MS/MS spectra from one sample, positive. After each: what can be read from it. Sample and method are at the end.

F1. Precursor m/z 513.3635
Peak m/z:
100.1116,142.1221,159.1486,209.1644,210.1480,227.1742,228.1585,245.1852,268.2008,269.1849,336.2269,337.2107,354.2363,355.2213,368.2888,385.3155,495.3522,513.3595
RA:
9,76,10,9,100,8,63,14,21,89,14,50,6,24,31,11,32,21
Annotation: C26H49N4O6+; most likely C26H48N4O6 as [M+H]+. No structure assigned. Likely class: Fatty Acyls. Elutes at 4.4 min.
Assigned peaks: 513.3595 = precursor; 495.3522 = C26H47N4O5+ (loss of H2O); 385.3155 = C20H41N4O3+ (loss of C6H8O3); 368.2888 = C20H38N3O3+ (loss of C6H11NO3); 355.2213 = C18H31N2O5+ (loss of C8H18N2O); 354.2363 = C18H32N3O4+ (loss of C8H17NO2); 337.2107 = C18H29N2O4+ (loss of C8H20N2O2); 336.2269 = C18H30N3O3+ (loss of C8H19NO3); 269.1849 = C14H25N2O3+; 268.2008 = C14H26N3O2+; 245.1852 = C12H25N2O3+; 228.1585 = C12H22NO3+; 227.1742 = C12H23N2O2+; 210.1480 = C12H20NO2+; 209.1644 = C12H21N2O+; 159.1486 = C8H19N2O+; 142.1221 = C8H16NO+; 100.1116 = C6H14N+

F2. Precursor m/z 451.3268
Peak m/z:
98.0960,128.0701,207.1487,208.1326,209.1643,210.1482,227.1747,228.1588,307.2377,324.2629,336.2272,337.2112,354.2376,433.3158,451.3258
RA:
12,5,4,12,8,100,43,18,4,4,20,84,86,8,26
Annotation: Composition C24H43N4O4+; not identified further. Likely class: Lactams. Elutes at 4.6 min.
Assigned peaks: 451.3258 = precursor; 433.3158 = C24H41N4O3+ (loss of H2O); 354.2376 = C18H32N3O4+ (loss of C6H11N); 337.2112 = C18H29N2O4+ (loss of C6H14N2); 336.2272 = C18H30N3O3+ (loss of C6H13NO); 324.2629 = C18H34N3O2+ (loss of C6H9NO2); 228.1588 = C12H22NO3+; 227.1747 = C12H23N2O2+; 210.1482 = C12H20NO2+; 209.1643 = C12H21N2O+; 208.1326 = C12H18NO2+; 207.1487 = C12H19N2O+; 128.0701 = C6H10NO2+; 98.0960 = C6H12N+

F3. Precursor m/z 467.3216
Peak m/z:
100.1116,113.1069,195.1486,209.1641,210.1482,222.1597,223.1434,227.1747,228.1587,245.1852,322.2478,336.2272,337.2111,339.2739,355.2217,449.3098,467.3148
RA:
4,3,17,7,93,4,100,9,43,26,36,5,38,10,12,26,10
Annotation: Composition C24H43N4O5+; not identified further. Elutes at 4.6 min.
Assigned peaks: 449.3098 = C24H41N4O4+ (loss of H2O); 355.2217 = C18H31N2O5+ (loss of C6H12N2); 339.2739 = C18H35N4O2+ (loss of C6H8O3); 337.2111 = C18H29N2O4+ (loss of C6H14N2O); 336.2272 = C18H30N3O3+ (loss of C6H13NO2); 322.2478 = C18H32N3O2+ (loss of C6H11NO3); 245.1852 = C12H25N2O3+; 228.1587 = C12H22NO3+; 227.1747 = C12H23N2O2+; 223.1434 = C12H19N2O2+; 210.1482 = C12H20NO2+; 209.1641 = C12H21N2O+; 195.1486 = C11H19N2O+

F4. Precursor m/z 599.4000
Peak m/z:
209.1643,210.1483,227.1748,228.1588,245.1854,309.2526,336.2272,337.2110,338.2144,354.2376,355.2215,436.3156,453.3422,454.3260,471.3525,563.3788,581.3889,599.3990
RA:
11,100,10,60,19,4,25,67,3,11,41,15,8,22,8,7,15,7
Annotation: C30H55N4O8+; most likely C30H54N4O8 as [M+H]+. No structure assigned. Elutes at 4.6 min.
Structure candidates for C30H54N4O8 [M+H]+, most likely first: O=C(O)CCCCC(=O)NCCCCCCNC(=O)CCCCC(=O)NCCCCCCNC(=O)CCCCC(=O)O (in silico), p=0.10; not listed, p=0.90
Assigned peaks: 599.3990 = precursor; 581.3889 = C30H53N4O7+ (loss of H2O); 563.3788 = C30H51N4O6+ (loss of 2 H2O); 471.3525 = C24H47N4O5+ (loss of C6H8O3); 454.3260 = C24H44N3O5+ (loss of C6H11NO3); 453.3422 = C24H45N4O4+ (loss of C6H10O4); 436.3156 = C24H42N3O4+ (loss of C6H13NO4); 355.2215 = C18H31N2O5+; 354.2376 = C18H32N3O4+; 337.2110 = C18H29N2O4+; 336.2272 = C18H30N3O3+; 309.2526 = C18H33N2O2+; 245.1854 = C12H25N2O3+; 228.1588 = C12H22NO3+; 227.1748 = C12H23N2O2+; 210.1483 = C12H20NO2+; 209.1643 = C12H21N2O+

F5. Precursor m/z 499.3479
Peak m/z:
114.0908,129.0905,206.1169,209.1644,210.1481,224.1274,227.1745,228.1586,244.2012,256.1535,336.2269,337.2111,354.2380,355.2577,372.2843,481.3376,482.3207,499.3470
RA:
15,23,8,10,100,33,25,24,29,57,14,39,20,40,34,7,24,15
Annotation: C25H47N4O6+; most likely C25H46N4O6 as [M+H]+. No structure assigned. Likely class: Fatty Acyls. Elutes at 4.7 min.
Assigned peaks: 499.3470 = precursor; 482.3207 = C25H44N3O6+ (loss of NH3); 481.3376 = C25H45N4O5+ (loss of H2O); 372.2843 = C19H38N3O4+ (loss of C6H9NO2); 355.2577 = C19H35N2O4+ (loss of C6H12N2O2); 354.2380 = C18H32N3O4+ (loss of C7H15NO2); 337.2111 = C18H29N2O4+ (loss of C7H18N2O2); 336.2269 = C18H30N3O3+ (loss of C7H17NO3); 256.1535 = C13H22NO4+; 244.2012 = C12H26N3O2+; 228.1586 = C12H22NO3+; 227.1745 = C12H23N2O2+; 224.1274 = C12H18NO3+; 210.1481 = C12H20NO2+; 209.1644 = C12H21N2O+; 206.1169 = C12H16NO2+; 129.0905 = C7H13O2+; 114.0908 = C6H12NO+

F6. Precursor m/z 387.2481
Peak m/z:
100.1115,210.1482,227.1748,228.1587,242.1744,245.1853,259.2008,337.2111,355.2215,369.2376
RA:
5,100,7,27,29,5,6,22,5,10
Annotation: C19H35N2O6+; most likely C19H34N2O6 as [M+H]+. No structure assigned. Elutes at 4.7 min.
Assigned peaks: 369.2376 = C19H33N2O5+ (loss of H2O); 355.2215 = C18H31N2O5+ (loss of CH4O); 337.2111 = C18H29N2O4+ (loss of CH6O2); 259.2008 = C13H27N2O3+ (loss of C6H8O3); 245.1853 = C12H25N2O3+ (loss of C7H10O3); 242.1744 = C13H24NO3+ (loss of C6H11NO3); 228.1587 = C12H22NO3+ (loss of C7H13NO3); 227.1748 = C12H23N2O2+ (loss of C7H12O4); 210.1482 = C12H20NO2+ (loss of C7H15NO4); 100.1115 = C6H14N+

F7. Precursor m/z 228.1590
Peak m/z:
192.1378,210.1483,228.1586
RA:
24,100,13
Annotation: Composition C12H22NO3+; not identified further. Elutes at 4.7 min.
Assigned peaks: 228.1586 = precursor; 210.1483 = C12H20NO2+ (loss of H2O); 192.1378 = C12H18NO+ (loss of 2 H2O)

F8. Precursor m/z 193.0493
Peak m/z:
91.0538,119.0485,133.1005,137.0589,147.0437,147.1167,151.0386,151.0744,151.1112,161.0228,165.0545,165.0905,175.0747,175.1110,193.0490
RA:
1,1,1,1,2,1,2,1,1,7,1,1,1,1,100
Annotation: Composition C10H9O4+; not identified further. Elutes at 4.7 min.
Assigned peaks: 193.0490 = precursor; 165.0545 = C9H9O3+ (loss of CO); 161.0228 = C9H5O3+ (loss of CH4O); 151.0386 = C8H7O3+ (loss of C2H2O); 147.0437 = C9H7O2+ (loss of CH2O2); 137.0589 = C8H9O2+ (loss of C2O2); 119.0485 = C8H7O+ (loss of C2H2O3); 91.0538 = C7H7+ (loss of C3H2O4)

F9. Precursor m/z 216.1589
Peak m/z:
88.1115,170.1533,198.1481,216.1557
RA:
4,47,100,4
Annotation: C11H22NO3+; most likely C11H21NO3 as [M+H]+. No structure assigned. Likely class: Fatty Acyls. Elutes at 5.0 min.
Structure candidates for C11H21NO3 [M+H]+, most likely first: 6-oxo-6-(pentylamino)hexanoic acid, CCCCCNC(=O)CCCCC(=O)O, p=0.39; 6-(3-methylbutylamino)-6-oxohexanoic acid, CC(C)CCNC(=O)CCCCC(=O)O, p=0.19; 6-(2-methylbutylamino)-6-oxohexanoic acid, CCC(C)CNC(=O)CCCCC(=O)O, p=0.09; not listed, p=0.33
Assigned peaks: 198.1481 = C11H20NO2+ (loss of H2O); 170.1533 = C10H20NO+ (loss of CH2O2); 88.1115 = C5H14N+ (loss of C6H8O3)

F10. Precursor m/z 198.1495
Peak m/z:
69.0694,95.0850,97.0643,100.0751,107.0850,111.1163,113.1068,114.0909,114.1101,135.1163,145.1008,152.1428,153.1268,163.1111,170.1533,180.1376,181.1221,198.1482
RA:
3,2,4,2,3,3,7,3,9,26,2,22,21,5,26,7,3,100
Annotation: Composition C11H20NO2+; not identified further. Elutes at 5.0 min.
Structure candidates for C11H19NO2 [M+H]+, most likely first: azacyclododecane-2,12-dione, O=C1CCCCCCCCCC(=O)N1, p=0.11; not listed, p=0.89
Assigned peaks: 198.1482 = precursor; 181.1221 = C11H17O2+ (loss of NH3); 180.1376 = C11H18NO+ (loss of H2O); 170.1533 = C10H20NO+ (loss of CO); 163.1111 = C11H15O+ (loss of H2O + NH3); 153.1268 = C10H17O+ (loss of CH3NO); 152.1428 = C10H18N+ (loss of CH2O2); 145.1008 = C11H13+ (loss of 2 H2O + NH3); 135.1163 = C10H15+ (loss of CH5NO2); 114.0909 = C6H12NO+ (loss of C5H8O); 111.1163 = C8H15+ (loss of C3H5NO2); 107.0850 = C8H11+ (loss of C3H9NO2); 100.0751 = C5H10NO+ (loss of C6H10O); 97.0643 = C6H9O+ (loss of C5H11NO); 95.0850 = C7H11+ (loss of C4H9NO2); 69.0694 = C5H9+ (loss of C6H11NO2)

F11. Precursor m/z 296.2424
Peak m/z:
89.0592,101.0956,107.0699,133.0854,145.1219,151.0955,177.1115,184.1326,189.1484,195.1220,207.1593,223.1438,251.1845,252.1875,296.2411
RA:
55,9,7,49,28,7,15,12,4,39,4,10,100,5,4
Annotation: C14H34NO5+; most likely C14H30O5 as [M+NH4]+. No structure assigned. Elutes at 5.1 min.
Structure candidates for C14H30O5 [M+NH4]+, most likely first: 1-[2-[2-[2-(2-ethoxyethoxy)ethoxy]ethoxy]ethoxy]butane, CCCCOCCOCCOCCOCCOCC, p=0.36; not listed, p=0.64
Assigned peaks: 296.2411 = precursor; 251.1845 = C12H27O5+ (loss of C2H7N); 195.1220 = C8H19O5+ (loss of C6H15N); 151.0955 = C6H15O4+ (loss of C8H19NO); 145.1219 = C8H17O2+ (loss of C6H17NO3); 133.0854 = C6H13O3+ (loss of C8H21NO2); 107.0699 = C4H11O3+ (loss of C10H23NO2); 101.0956 = C6H13O+ (loss of C8H21NO4); 89.0592 = C4H9O2+

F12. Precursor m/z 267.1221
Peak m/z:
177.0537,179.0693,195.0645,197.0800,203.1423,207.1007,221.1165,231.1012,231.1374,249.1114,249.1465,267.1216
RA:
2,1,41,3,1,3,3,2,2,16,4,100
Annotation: Composition C14H19O5+; not identified further. Elutes at 5.1 min.
Assigned peaks: 267.1216 = precursor; 249.1114 = C14H17O4+ (loss of H2O); 221.1165 = C13H17O3+ (loss of CH2O2); 207.1007 = C12H15O3+ (loss of C2H4O2); 197.0800 = C10H13O4+ (loss of C4H6O); 195.0645 = C10H11O4+ (loss of C4H8O); 177.0537 = C10H9O3+ (loss of C4H10O2)

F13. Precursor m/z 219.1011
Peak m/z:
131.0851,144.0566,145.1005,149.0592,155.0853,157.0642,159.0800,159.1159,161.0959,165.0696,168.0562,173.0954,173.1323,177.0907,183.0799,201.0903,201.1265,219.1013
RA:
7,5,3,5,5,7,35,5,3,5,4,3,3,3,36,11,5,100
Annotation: C13H15O3+; most likely C13H14O3 as [M+H]+. No structure assigned. Elutes at 5.2 min.
Structure candidates for C13H14O3 [M+H]+, most likely first: Bitalin a, C=C(CO)C1Cc2cc(C(C)=O)ccc2O1, p=0.14; not listed, p=0.86
Assigned peaks: 219.1013 = precursor; 201.0903 = C13H13O2+ (loss of H2O); 183.0799 = C13H11O+ (loss of 2 H2O); 177.0907 = C11H13O2+ (loss of C2H2O); 173.0954 = C12H13O+ (loss of CH2O2); 168.0562 = C12H8O+•; 165.0696 = C13H9+ (loss of 3 H2O); 161.0959 = C11H13O+ (loss of C2H2O2); 159.0800 = C11H11O+ (loss of C2H4O2); 157.0642 = C11H9O+ (loss of C2H6O2); 155.0853 = C12H11+ (loss of CH2O2 + H2O); 149.0592 = C9H9O2+ (loss of C4H6O); 145.1005 = C11H13+ (loss of C2H2O3); 144.0566 = C10H8O+•; 131.0851 = C10H11+ (loss of C3H4O3)

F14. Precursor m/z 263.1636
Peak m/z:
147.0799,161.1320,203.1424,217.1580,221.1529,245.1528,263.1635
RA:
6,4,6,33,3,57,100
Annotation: C16H23O3+; most likely C16H22O3 as [M+H]+. No structure assigned. Elutes at 5.2 min.
Assigned peaks: 263.1635 = precursor; 245.1528 = C16H21O2+ (loss of H2O); 221.1529 = C14H21O2+ (loss of C2H2O); 217.1580 = C15H21O+ (loss of CH2O2); 203.1424 = C14H19O+ (loss of C2H4O2); 161.1320 = C12H17+ (loss of C4H6O3); 147.0799 = C10H11O+ (loss of C6H12O2)

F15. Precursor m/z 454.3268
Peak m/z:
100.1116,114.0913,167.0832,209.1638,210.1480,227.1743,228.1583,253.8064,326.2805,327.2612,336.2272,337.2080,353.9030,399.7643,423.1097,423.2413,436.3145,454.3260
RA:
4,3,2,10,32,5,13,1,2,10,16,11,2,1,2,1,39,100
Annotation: C24H44N3O5+; most likely C24H43N3O5 as [M+H]+. No structure assigned. Elutes at 5.3 min.
Assigned peaks: 454.3260 = precursor; 436.3145 = C24H42N3O4+ (loss of H2O); 336.2272 = C18H30N3O3+ (loss of C6H14O2); 228.1583 = C12H22NO3+; 227.1743 = C12H23N2O2+; 210.1480 = C12H20NO2+; 209.1638 = C12H21N2O+; 114.0913 = C6H12NO+; 100.1116 = C6H14N+

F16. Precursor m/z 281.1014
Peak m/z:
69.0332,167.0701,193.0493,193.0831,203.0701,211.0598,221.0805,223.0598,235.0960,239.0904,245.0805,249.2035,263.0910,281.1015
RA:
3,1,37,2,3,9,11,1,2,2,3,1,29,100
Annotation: C14H17O6+; most likely C14H16O6 as [M+H]+. No structure assigned. Elutes at 5.4 min.
Assigned peaks: 281.1015 = precursor; 263.0910 = C14H15O5+ (loss of H2O); 245.0805 = C14H13O4+ (loss of 2 H2O); 239.0904 = C12H15O5+ (loss of C2H2O); 235.0960 = C13H15O4+ (loss of CH2O2); 221.0805 = C12H13O4+ (loss of C2H4O2); 211.0598 = C10H11O5+ (loss of C4H6O); 203.0701 = C12H11O3+ (loss of C2H6O3); 193.0493 = C10H9O4+ (loss of C4H8O2); 69.0332 = C4H5O+

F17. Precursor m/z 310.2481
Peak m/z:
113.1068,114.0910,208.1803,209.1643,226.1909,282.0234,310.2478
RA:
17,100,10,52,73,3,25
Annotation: C17H32N3O2+; most likely C17H31N3O2 as [M+H]+. No structure assigned. Elutes at 5.4 min.
Assigned peaks: 310.2478 = precursor; 226.1909 = C12H24N3O+ (loss of C5H8O); 209.1643 = C12H21N2O+ (loss of C5H11NO); 208.1803 = C12H22N3+ (loss of C5H10O2); 114.0910 = C6H12NO+ (loss of C11H20N2O); 113.1068 = C6H13N2+ (loss of C11H19NO2)

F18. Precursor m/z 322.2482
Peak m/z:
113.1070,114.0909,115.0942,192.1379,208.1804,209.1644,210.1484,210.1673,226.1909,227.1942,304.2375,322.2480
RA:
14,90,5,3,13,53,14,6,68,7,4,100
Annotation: Ion formula probably C18H32N3O2+. Elutes at 5.6 min.
Assigned peaks: 322.2480 = precursor; 304.2375 = C18H30N3O+ (loss of H2O); 226.1909 = C12H24N3O+ (loss of C6H8O); 210.1484 = C12H20NO2+ (loss of C6H12N2); 209.1644 = C12H21N2O+ (loss of C6H11NO); 208.1804 = C12H22N3+ (loss of C6H10O2); 114.0909 = C6H12NO+; 113.1070 = C6H13N2+

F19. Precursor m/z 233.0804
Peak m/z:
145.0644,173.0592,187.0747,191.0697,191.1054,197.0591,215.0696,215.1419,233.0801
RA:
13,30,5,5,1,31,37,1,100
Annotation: Composition C13H13O4+; not identified further. Elutes at 5.7 min.
Assigned peaks: 233.0801 = precursor; 215.0696 = C13H11O3+ (loss of H2O); 197.0591 = C13H9O2+ (loss of 2 H2O); 191.0697 = C11H11O3+ (loss of C2H2O); 187.0747 = C12H11O2+ (loss of CH2O2); 173.0592 = C11H9O2+ (loss of C2H4O2); 145.0644 = C10H9O+ (loss of C3H4O3)

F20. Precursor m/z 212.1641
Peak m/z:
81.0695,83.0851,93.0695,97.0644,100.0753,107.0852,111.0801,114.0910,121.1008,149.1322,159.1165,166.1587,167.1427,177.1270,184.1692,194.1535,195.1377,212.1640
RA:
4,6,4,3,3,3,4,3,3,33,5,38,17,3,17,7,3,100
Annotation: Composition C12H22NO2+; not identified further. Elutes at 5.7 min.
Assigned peaks: 212.1640 = precursor; 195.1377 = C12H19O2+ (loss of NH3); 194.1535 = C12H20NO+ (loss of H2O); 184.1692 = C11H22NO+ (loss of CO); 177.1270 = C12H17O+ (loss of H2O + NH3); 167.1427 = C11H19O+ (loss of CH3NO); 166.1587 = C11H20N+ (loss of CH2O2); 159.1165 = C12H15+ (loss of 2 H2O + NH3); 149.1322 = C11H17+ (loss of CH5NO2); 121.1008 = C9H13+ (loss of C3H9NO2); 114.0910 = C6H12NO+ (loss of C6H10O); 111.0801 = C7H11O+ (loss of C5H11NO); 107.0852 = C8H11+ (loss of C4H11NO2); 100.0753 = C5H10NO+ (loss of C7H12O); 97.0644 = C6H9O+ (loss of C6H13NO); 93.0695 = C7H9+ (loss of C5H13NO2); 83.0851 = C6H11+ (loss of C6H11NO2); 81.0695 = C6H9+ (loss of C6H13NO2)

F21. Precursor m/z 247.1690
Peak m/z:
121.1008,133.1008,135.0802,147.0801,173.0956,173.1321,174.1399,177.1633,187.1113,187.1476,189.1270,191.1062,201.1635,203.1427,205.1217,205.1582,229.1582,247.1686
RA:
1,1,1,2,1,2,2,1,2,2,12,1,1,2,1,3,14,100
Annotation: Composition C16H23O2+; not identified further. Elutes at 5.8 min.
Assigned peaks: 247.1686 = precursor; 229.1582 = C16H21O+ (loss of H2O); 205.1582 = C14H21O+ (loss of C2H2O); 205.1217 = C13H17O2+ (loss of C3H6); 203.1427 = C14H19O+ (loss of C2H4O); 201.1635 = C15H21+ (loss of CH2O2); 191.1062 = C12H15O2+ (loss of C4H8); 189.1270 = C13H17O+ (loss of C3H6O); 187.1476 = C14H19+ (loss of C2H4O2); 187.1113 = C13H15O+ (loss of C3H8O); 177.1633 = C13H21+ (loss of C3H2O2); 174.1399 = C13H18+•; 173.1321 = C13H17+ (loss of C3H6O2); 173.0956 = C12H13O+ (loss of C4H10O); 147.0801 = C10H11O+ (loss of C6H12O); 135.0802 = C9H11O+ (loss of C7H12O); 133.1008 = C10H13+ (loss of C6H10O2); 121.1008 = C9H13+ (loss of C7H10O2)

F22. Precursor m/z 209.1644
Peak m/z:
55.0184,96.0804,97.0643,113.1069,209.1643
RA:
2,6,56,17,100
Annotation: C12H21N2O+; most likely C12H20N2O as [M+H]+. No structure assigned. Elutes at 5.9 min.
Assigned peaks: 209.1643 = precursor; 113.1069 = C6H13N2+ (loss of C6H8O); 97.0643 = C6H9O+ (loss of C6H12N2); 96.0804 = C6H10N+ (loss of C6H11NO)

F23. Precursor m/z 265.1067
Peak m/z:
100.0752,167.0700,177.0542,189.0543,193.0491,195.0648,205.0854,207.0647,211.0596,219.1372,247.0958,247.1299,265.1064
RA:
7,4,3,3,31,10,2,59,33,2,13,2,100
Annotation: Composition C14H17O5+; not identified further. Elutes at 5.9 min.
Assigned peaks: 265.1064 = precursor; 247.0958 = C14H15O4+ (loss of H2O); 211.0596 = C10H11O5+ (loss of C4H6); 207.0647 = C11H11O4+ (loss of C3H6O); 195.0648 = C10H11O4+ (loss of C4H6O); 193.0491 = C10H9O4+ (loss of C4H8O); 189.0543 = C11H9O3+ (loss of C3H8O2); 177.0542 = C10H9O3+ (loss of C4H8O2); 167.0700 = C9H11O3+ (loss of C5H6O2)

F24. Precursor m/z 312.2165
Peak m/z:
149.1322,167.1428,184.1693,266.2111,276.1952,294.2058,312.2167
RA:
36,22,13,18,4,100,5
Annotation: Composition C17H30NO4+; not identified further. Elutes at 6.0 min.
Assigned peaks: 312.2167 = precursor; 294.2058 = C17H28NO3+ (loss of H2O); 266.2111 = C16H28NO2+ (loss of CH2O2); 184.1693 = C11H22NO+ (loss of C6H8O3); 167.1428 = C11H19O+ (loss of C6H11NO3); 149.1322 = C11H17+ (loss of C6H13NO4)

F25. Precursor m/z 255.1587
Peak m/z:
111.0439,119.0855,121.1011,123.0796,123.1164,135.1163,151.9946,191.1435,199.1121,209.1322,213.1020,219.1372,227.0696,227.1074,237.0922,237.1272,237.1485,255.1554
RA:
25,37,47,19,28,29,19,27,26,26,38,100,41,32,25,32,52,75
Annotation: Composition C14H23O4+; not identified further. Elutes at 6.1 min.
Assigned peaks: 255.1554 = precursor; 237.1485 = C14H21O3+ (loss of H2O); 219.1372 = C14H19O2+ (loss of 2 H2O); 135.1163 = C10H15+ (loss of C4H8O4); 123.1164 = C9H15+ (loss of C5H8O4); 123.0796 = C8H11O+ (loss of C6H12O3); 121.1011 = C9H13+ (loss of C5H10O4); 119.0855 = C9H11+ (loss of C5H12O4); 111.0439 = C6H7O2+ (loss of C8H16O2)

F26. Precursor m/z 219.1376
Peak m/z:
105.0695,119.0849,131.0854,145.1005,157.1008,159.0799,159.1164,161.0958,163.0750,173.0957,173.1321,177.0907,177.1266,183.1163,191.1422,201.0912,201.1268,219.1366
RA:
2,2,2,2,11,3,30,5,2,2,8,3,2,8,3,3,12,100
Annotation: Composition C14H19O2+; not identified further. Elutes at 6.1 min.
Assigned peaks: 219.1366 = precursor; 201.1268 = C14H17O+ (loss of H2O); 191.1422 = C13H19O+ (loss of CO); 183.1163 = C14H15+ (loss of 2 H2O); 177.1266 = C12H17O+ (loss of C2H2O); 177.0907 = C11H13O2+ (loss of C3H6); 173.1321 = C13H17+ (loss of CH2O2); 173.0957 = C12H13O+ (loss of C2H6O); 163.0750 = C10H11O2+ (loss of C4H8); 161.0958 = C11H13O+ (loss of C3H6O); 159.1164 = C12H15+ (loss of C2H4O2); 159.0799 = C11H11O+ (loss of C3H8O); 157.1008 = C12H13+ (loss of C2H6O2); 145.1005 = C11H13+ (loss of C3H6O2); 131.0854 = C10H11+ (loss of C4H8O2); 119.0849 = C9H11+ (loss of C5H8O2); 105.0695 = C8H9+ (loss of C6H10O2)

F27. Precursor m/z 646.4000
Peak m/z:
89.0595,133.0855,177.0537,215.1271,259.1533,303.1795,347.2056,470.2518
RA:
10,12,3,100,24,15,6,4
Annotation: C29H60NO14+; most likely C29H56O14 as [M+NH4]+. No structure assigned. Elutes at 6.1 min.
Structure candidates for C29H56O14 [M+NH4]+, most likely first: O=C(O)CCCCCCCC(=O)OCCOCCOCCOCCOCCOCCOCCOCCOCCOCCO (in silico), p=0.16; not listed, p=0.84
Assigned peaks: 347.2056 = C17H31O7+; 303.1795 = C15H27O6+; 259.1533 = C13H23O5+; 215.1271 = C11H19O4+; 133.0855 = C6H13O3+; 89.0595 = C4H9O2+

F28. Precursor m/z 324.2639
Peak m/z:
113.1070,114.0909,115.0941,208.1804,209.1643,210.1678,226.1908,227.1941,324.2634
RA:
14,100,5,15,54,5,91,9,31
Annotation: C18H34N3O2+; most likely C18H33N3O2 as [M+H]+. No structure assigned. Elutes at 6.1 min.
Structure candidates for C18H33N3O2 [M+H]+, most likely first: CCCCCC(=O)NCCCCCC(=O)NCCCCCC#N (in silico), p=0.10; not listed, p=0.90
Assigned peaks: 324.2634 = precursor; 226.1908 = C12H24N3O+ (loss of C6H10O); 209.1643 = C12H21N2O+ (loss of C6H13NO); 208.1804 = C12H22N3+ (loss of C6H12O2); 114.0909 = C6H12NO+; 113.1070 = C6H13N2+

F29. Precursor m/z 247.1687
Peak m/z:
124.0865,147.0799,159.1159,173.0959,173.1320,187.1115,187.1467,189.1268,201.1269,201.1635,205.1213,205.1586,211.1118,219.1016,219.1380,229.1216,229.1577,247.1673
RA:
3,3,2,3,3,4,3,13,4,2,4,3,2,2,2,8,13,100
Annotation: Composition C16H23O2+; not identified further. Elutes at 6.2 min.
Structure candidates for C16H22O2 [M+H]+, most likely first: CC(=O)C=C(C)C=CC1C(C)=CC(=O)CC1(C)C, p=0.06; 10-butyl-2-methyltricyclo[6.3.0.01,5]undec-10-ene-3,7-dione, CCCCC1=CC23C(CC(=O)C2C)CC(=O)C3C1, p=0.05; not listed, p=0.89
Assigned peaks: 247.1673 = precursor; 229.1577 = C16H21O+ (loss of H2O); 219.1380 = C14H19O2+ (loss of C2H4); 205.1586 = C14H21O+ (loss of C2H2O); 205.1213 = C13H17O2+ (loss of C3H6); 201.1635 = C15H21+ (loss of CH2O2); 201.1269 = C14H17O+ (loss of C2H6O); 189.1268 = C13H17O+ (loss of C3H6O); 187.1467 = C14H19+ (loss of C2H4O2); 187.1115 = C13H15O+ (loss of C3H8O); 173.1320 = C13H17+ (loss of C3H6O2); 173.0959 = C12H13O+ (loss of C4H10O); 159.1159 = C12H15+ (loss of C4H8O2); 147.0799 = C10H11O+ (loss of C6H12O)

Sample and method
Source given for the study: environmental samples
Acquired on: LTQ Orbitrap Elite
Study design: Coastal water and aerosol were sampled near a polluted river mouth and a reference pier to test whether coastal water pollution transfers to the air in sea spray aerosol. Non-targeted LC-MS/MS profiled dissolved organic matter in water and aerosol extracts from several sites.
Run details: setting: coastal air; site: Border Field; method: LC-MS/MS positive mode, LTQ Orbitrap Elite; material: aerosol; latitude and longitude as deposited: 32.54 N, 117.12 W
Title: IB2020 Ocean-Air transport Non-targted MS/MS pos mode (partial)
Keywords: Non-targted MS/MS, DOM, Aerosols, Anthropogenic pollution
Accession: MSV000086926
